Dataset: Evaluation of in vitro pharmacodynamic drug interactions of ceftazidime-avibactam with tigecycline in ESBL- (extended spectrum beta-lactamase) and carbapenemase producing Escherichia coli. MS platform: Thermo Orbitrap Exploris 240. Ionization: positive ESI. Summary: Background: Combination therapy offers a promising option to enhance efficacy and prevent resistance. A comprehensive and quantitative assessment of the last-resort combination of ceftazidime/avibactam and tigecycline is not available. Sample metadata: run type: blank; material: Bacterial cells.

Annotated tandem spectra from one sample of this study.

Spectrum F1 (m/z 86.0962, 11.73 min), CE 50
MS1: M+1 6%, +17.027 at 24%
strong (>30%): 86.0963 [C5H12N+ precursor]
medium (5-30%): 41.0384 [C3H5+ loss of C2H7N] 44.0494 [C2H6N+ loss of C3H6] 58.0650 [C3H8N+ loss of C2H4] 69.0698 [C5H9+ loss of NH3]
weak (<5%): 43.0541 [C3H7+ loss of C2H5N]
Annotation?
The ion is C5H12N+. Possibly formed in the source. (p = 1.00)

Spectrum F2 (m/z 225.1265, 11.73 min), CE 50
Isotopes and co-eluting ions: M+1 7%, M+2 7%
strong (>30%): 58.0650 [C3H8N+ loss of C5H13NO3S] 84.0443 [C4H6NO+ loss of C4H15NO2S] 168.0693 [C5H14NO3S+ loss of C3H7N]
medium (5-30%): 81.0274 86.0965 [C5H12N+ loss of C3H9NO3S] 114.0274 225.1244 [C8H21N2O3S+ precursor]
Identity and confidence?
The ion is C8H21N2O3S+. (p = 1.00).
Structure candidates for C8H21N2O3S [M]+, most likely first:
  30% 3-aminopropyl-dimethyl-(3-sulfopropyl)azanium, C[N+](C)(CCCN)CCCS(=O)(=O)O
  70% other

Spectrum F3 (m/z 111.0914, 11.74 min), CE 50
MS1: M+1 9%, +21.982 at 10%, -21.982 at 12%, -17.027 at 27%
strong (>30%): 111.0913 [C6H11N2+ precursor]
medium (5-30%): 46.0519 70.0652 [C4H8N+ loss of C2H3N] 83.0601 [C4H7N2+ loss of C2H4]
Which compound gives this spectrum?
The ion is C6H11N2+. (p = 1.00)

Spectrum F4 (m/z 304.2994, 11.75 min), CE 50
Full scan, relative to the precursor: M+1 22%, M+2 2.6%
strong (>30%): 58.0649 [C3H8N+] 91.0541 [C7H7+]
medium (5-30%): 212.2370 [C14H30N+ loss of C7H8] 304.2993 [C21H38N+ precursor]
Which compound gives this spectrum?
[M]+ of C21H38N: Benzododecinium, CCCCCCCCCCCC[N+](C)(C)Cc1ccccc1, or an isomer much like it. Class: Benzene and substituted derivatives. (p = 0.97).
Structure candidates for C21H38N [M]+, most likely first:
  97% Benzododecinium, CCCCCCCCCCCC[N+](C)(C)Cc1ccccc1
  3% other

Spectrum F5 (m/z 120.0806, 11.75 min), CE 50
strong (>30%): 103.0541 [C8H7+ loss of NH3] 120.0805 [C8H10N+ precursor]
medium (5-30%): 56.0493 [C3H6N+ loss of C5H4] 74.0599 93.0697 [C7H9+ loss of HCN] 102.0548
Annotation?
The ion is C8H10N+. Possibly formed in the source. (p = 1.00)

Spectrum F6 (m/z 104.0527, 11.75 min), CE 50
strong (>30%): 56.0494 [C3H6N+ loss of CH4S] 58.0651 [C3H8N+ loss of CH2S] 61.0107 [C2H5S+ loss of C2H5N]
medium (5-30%): 72.0116
Annotation?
The ion is C4H10NS+. Possibly formed in the source. (p = 1.00)

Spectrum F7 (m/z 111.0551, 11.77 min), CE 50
strong (>30%): 70.0649 83.0605 [C4H7N2+ loss of CO] 111.0556 [C5H7N2O+ precursor]
Annotation?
The ion is C5H7N2O+. (p = 0.92)

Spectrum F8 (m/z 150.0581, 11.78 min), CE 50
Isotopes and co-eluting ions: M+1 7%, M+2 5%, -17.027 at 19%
strong (>30%): 56.0493 [C3H6N+ loss of C2H6O2S] 61.0106 [C2H5S+ loss of C3H7NO2] 104.0528 [C4H10NS+ loss of CH2O2]
medium (5-30%): 133.0312 [C5H9O2S+ loss of NH3]
Which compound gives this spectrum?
Methionine, CSCCC(N)C(=O)O; C5H11NO2S, [M+H]+. No standard was run. (p = 0.91).
Structure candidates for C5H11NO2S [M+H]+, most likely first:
  91% Methionine, CSCCC(N)C(=O)O
  9% other

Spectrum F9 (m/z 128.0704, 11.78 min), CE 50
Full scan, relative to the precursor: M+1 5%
strong (>30%): 55.0541 [C4H7+ loss of C2H3NO2] 70.0650 [C4H8N+ loss of C2H2O2] 82.0651 [C5H8N+ loss of CH2O2] 100.0758 [C5H10NO+ loss of CO] 128.0706 [C6H10NO2+ precursor]
medium (5-30%): 46.9960 86.0601 [C4H8NO+ loss of C2H2O]
Best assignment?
The ion is C6H10NO2+. (p = 1.00)

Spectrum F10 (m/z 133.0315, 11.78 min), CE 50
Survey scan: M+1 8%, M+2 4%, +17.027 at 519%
strong (>30%): 61.0107 [C2H5S+ loss of C3H4O2] 87.0263 [C4H7S+ loss of CH2O2] 87.0997 133.0309 [C5H9O2S+ precursor]
medium (5-30%): 94.0025
Identity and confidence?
The ion is C5H9O2S+. (p = 0.99)

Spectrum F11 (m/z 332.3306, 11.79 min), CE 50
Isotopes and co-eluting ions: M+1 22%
strong (>30%): 58.0650 [C3H8N+] 91.0541 [C7H7+] 332.3310 [C23H42N+ precursor]
medium (5-30%): 240.2684 [C16H34N+ loss of C7H8]
What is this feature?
The ion is C23H42N+. Class: Benzene and substituted derivatives. (p = 1.00)

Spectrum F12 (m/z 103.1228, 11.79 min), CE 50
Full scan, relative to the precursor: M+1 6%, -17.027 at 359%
strong (>30%): 58.0650 [C3H8N+ loss of C2H7N] 86.0963 [C5H12N+ loss of NH3]
medium (5-30%): 103.1228 [C5H15N2+ precursor]
What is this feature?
Ion C5H15N2+, likely [M+H]+ of C5H14N2; structure open. Class: Organonitrogen compounds. (p = 0.99).
Structure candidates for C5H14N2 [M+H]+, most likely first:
  26% Dimethylaminopropylamine, CN(C)CCCN
  5% N'-ethylpropane-1,3-diamine, CCNCCCN
  69% other

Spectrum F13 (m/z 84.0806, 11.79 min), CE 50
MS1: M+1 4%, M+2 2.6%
strong (>30%): 84.0807 [C5H10N+ precursor]
medium (5-30%): 44.9873 48.9786 56.0495 [C3H6N+ loss of C2H4]
Which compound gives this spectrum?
The ion is C5H10N+. Possibly formed in the source. (p = 1.00)

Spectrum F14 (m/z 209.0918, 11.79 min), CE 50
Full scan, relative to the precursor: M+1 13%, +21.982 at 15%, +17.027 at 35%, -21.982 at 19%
strong (>30%): 70.0651 [C4H8N+ loss of C6H5NO3] 84.0443 [C4H6NO+ loss of C6H7NO2]
medium (5-30%): 144.9716 181.0963 [C9H13N2O2+ loss of CO]
What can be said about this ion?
The ion is C10H13N2O3+. Class: Carboxylic acids and derivatives. (p = 0.99)

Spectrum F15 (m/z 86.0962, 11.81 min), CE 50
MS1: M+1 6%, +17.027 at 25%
strong (>30%): 86.0963 [C5H12N+ precursor]
medium (5-30%): 44.0494 [C2H6N+ loss of C3H6] 58.0650 [C3H8N+ loss of C2H4] 69.0698 [C5H9+ loss of NH3]
weak (<5%): 41.0384 [C3H5+ loss of C2H7N] 43.0541 [C3H7+ loss of C2H5N]
Identity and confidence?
The ion is C5H12N+. Possibly formed in the source. (p = 1.00)

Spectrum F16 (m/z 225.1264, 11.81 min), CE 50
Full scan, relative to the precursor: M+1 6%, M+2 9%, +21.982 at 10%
strong (>30%): 58.0651 [C3H8N+ loss of C5H13NO3S] 84.0444 [C4H6NO+ loss of C4H15NO2S] 86.0963 [C5H12N+ loss of C3H9NO3S] 168.0690 [C5H14NO3S+ loss of C3H7N] 225.1268 [C8H21N2O3S+ precursor]
medium (5-30%): 109.9517 159.9278 207.2516
Annotation?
The ion is C8H21N2O3S+. (p = 1.00).
Structure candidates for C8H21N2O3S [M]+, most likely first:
  30% 3-aminopropyl-dimethyl-(3-sulfopropyl)azanium, C[N+](C)(CCCN)CCCS(=O)(=O)O
  70% other

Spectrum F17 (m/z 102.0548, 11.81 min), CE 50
strong (>30%): 56.0494 [C3H6N+ loss of CH2O2] 60.0808
medium (5-30%): 83.0258
What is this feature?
The ion is C4H8NO2+. Possibly formed in the source. (p = 0.99)

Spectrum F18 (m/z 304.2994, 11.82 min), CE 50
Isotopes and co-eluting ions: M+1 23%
strong (>30%): 58.0650 [C3H8N+] 91.0541 [C7H7+] 304.2988 [C21H38N+ precursor]
medium (5-30%): 212.2368 [C14H30N+ loss of C7H8]
What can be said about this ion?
[M]+ of C21H38N: Benzododecinium, CCCCCCCCCCCC[N+](C)(C)Cc1ccccc1, or an isomer much like it. Class: Benzene and substituted derivatives. (p = 0.97).
Structure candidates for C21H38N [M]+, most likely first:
  97% Benzododecinium, CCCCCCCCCCCC[N+](C)(C)Cc1ccccc1
  3% other

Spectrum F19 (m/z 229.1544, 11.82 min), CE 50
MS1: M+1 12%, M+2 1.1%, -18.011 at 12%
strong (>30%): 70.0650 [C4H8N+ loss of C7H13NO3]
medium (5-30%): 84.0804 [C5H10N+ loss of C6H11NO3]
weak (<5%): 63.8917 64.8868 92.8611 175.8684 200.8263 201.0189
What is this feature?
The ion is C11H21N2O3+. (p = 0.96)

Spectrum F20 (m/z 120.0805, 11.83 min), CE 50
strong (>30%): 74.0600 103.0541 [C8H7+ loss of NH3] 120.0806 [C8H10N+ precursor]
medium (5-30%): 51.9154 56.0493 [C3H6N+ loss of C5H4] 93.0697 [C7H9+ loss of HCN] 102.0547
Best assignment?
The ion is C8H10N+. Possibly formed in the source. (p = 1.00)

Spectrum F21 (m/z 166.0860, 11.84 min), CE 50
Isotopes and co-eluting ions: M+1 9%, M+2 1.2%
strong (>30%): 120.0806 [C8H10N+ phenylalanine immonium]
medium (5-30%): 103.0542 [C8H7+ loss of CH5NO2]
weak (<5%): 79.0541 93.0701 [C7H9+ (*Cc1ccccc1)] 154.1483
What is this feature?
Phenylalanine, NC(Cc1ccccc1)C(=O)O; C9H11NO2, [M+H]+. No standard was run. Class: Carboxylic acids and derivatives. (p = 0.95).
Structure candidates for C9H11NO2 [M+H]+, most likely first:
  95% Phenylalanine, NC(Cc1ccccc1)C(=O)O
  5% other

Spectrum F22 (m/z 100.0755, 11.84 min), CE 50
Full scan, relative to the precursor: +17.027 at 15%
strong (>30%): 100.0756 [C5H10NO+ precursor]
medium (5-30%): 51.0238 [C4H3+ loss of CH7NO] 55.0544 [C4H7+ loss of CH3NO] 56.0495 [C3H6N+ loss of C2H4O]
Annotation?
The ion is C5H10NO+. (p = 1.00)

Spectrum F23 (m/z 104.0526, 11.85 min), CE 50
strong (>30%): 56.0494 [C3H6N+ loss of CH4S] 58.0652 [C3H8N+ loss of CH2S] 61.0106 [C2H5S+ loss of C2H5N]
medium (5-30%): 42.9151
Best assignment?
Ion C4H10NS+, likely [M+H]+ of C4H9NS; structure open. (p = 0.93).
Structure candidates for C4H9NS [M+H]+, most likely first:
  17% CSCCC=N (in silico)
  10% 1-(methylsulfanylmethyl)aziridine, CSCN1CC1
  5% N-(methylsulfanylmethyl)ethenamine, C=CNCSC
  68% other

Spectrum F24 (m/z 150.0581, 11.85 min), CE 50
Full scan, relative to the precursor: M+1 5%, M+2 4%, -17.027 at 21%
strong (>30%): 56.0494 [C3H6N+ loss of C2H6O2S] 61.0106 [C2H5S+ loss of C3H7NO2] 104.0528 [C4H10NS+ loss of CH2O2]
medium (5-30%): 56.0465 133.0318 [C5H9O2S+ loss of NH3]
What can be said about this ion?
Ion C5H12NO2S+, likely [M+H]+ of C5H11NO2S; structure open. (p = 0.80).
Structure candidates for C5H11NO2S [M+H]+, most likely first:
  32% Methionine, CSCCC(N)C(=O)O
  3% S-Ethyl-cysteine, CCSCC(N)C(=O)O
  65% other

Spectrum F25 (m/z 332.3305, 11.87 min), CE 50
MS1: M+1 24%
strong (>30%): 58.0650 [C3H8N+] 91.0541 [C7H7+] 332.3309 [C23H42N+ precursor]
medium (5-30%): 240.2678 [C16H34N+ loss of C7H8]
Identity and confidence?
The ion is C23H42N+. Class: Benzene and substituted derivatives. (p = 1.00)

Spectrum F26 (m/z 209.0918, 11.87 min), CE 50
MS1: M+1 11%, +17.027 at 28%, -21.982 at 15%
strong (>30%): 70.0651 [C4H8N+ loss of C6H5NO3] 84.0444 [C4H6NO+ loss of C6H7NO2] 181.0971 [C9H13N2O2+ loss of CO]
medium (5-30%): 152.8275
What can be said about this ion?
The ion is C10H13N2O3+. Class: Carboxylic acids and derivatives. (p = 1.00).
Structure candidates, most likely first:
  21% 1,7-diazatricyclo[7.3.0.03,7]dodecane-2,6,8-trione, O=C1C2CCC(=O)N2C(=O)C2CCCN12 as [M+H]+
  10% Cyclo(Pro-Glu), O=C(O)CCC1NC(=O)C2CCCN2C1=O as [M+H-H2O]+
  6% PyroGlu-Pro, O=C1CCC(C(=O)N2CCCC2C(=O)O)N1 as [M+H-H2O]+
  63% other

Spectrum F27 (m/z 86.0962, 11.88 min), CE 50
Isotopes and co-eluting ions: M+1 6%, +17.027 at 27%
strong (>30%): 86.0963 [C5H12N+ precursor]
medium (5-30%): 41.0385 [C3H5+ loss of C2H7N] 43.0541 [C3H7+ loss of C2H5N] 44.0494 [C2H6N+ loss of C3H6] 58.0648 [C3H8N+ loss of C2H4] 69.0698 [C5H9+ loss of NH3]
weak (<5%): 82.9405
What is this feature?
The ion is C5H12N+. Possibly formed in the source. (p = 1.00)

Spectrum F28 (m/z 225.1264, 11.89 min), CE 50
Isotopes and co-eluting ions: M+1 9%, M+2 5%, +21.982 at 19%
strong (>30%): 58.0650 [C3H8N+ loss of C5H13NO3S] 84.0443 [C4H6NO+ loss of C4H15NO2S] 86.0963 [C5H12N+ loss of C3H9NO3S] 168.0691 [C5H14NO3S+ loss of C3H7N] 225.1252 [C8H21N2O3S+ precursor]
medium (5-30%): 101.9496 155.9614 185.1063
Identity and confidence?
The ion is C8H21N2O3S+. Class: Organic sulfonic acids and derivatives. (p = 1.00).
Structure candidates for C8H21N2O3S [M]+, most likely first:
  30% 3-aminopropyl-dimethyl-(3-sulfopropyl)azanium, C[N+](C)(CCCN)CCCS(=O)(=O)O
  70% other

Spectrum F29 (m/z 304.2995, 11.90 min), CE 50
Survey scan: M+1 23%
strong (>30%): 58.0650 [C3H8N+] 91.0541 [C7H7+] 304.2992 [C21H38N+ precursor]
medium (5-30%): 212.2372 [C14H30N+ loss of C7H8]
Identity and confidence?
The ion is C21H38N+. Class: Benzene and substituted derivatives. (p = 1.00)

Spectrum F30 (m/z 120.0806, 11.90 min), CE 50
strong (>30%): 74.0599 103.0541 [C8H7+ loss of NH3] 120.0806 [C8H10N+ precursor]
medium (5-30%): 56.0494 [C3H6N+ loss of C5H4] 91.0537 [C7H7+ loss of CH3N] 93.0698 [C7H9+ loss of HCN] 107.9402
What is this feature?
The ion is C8H10N+. Possibly formed in the source. (p = 1.00)
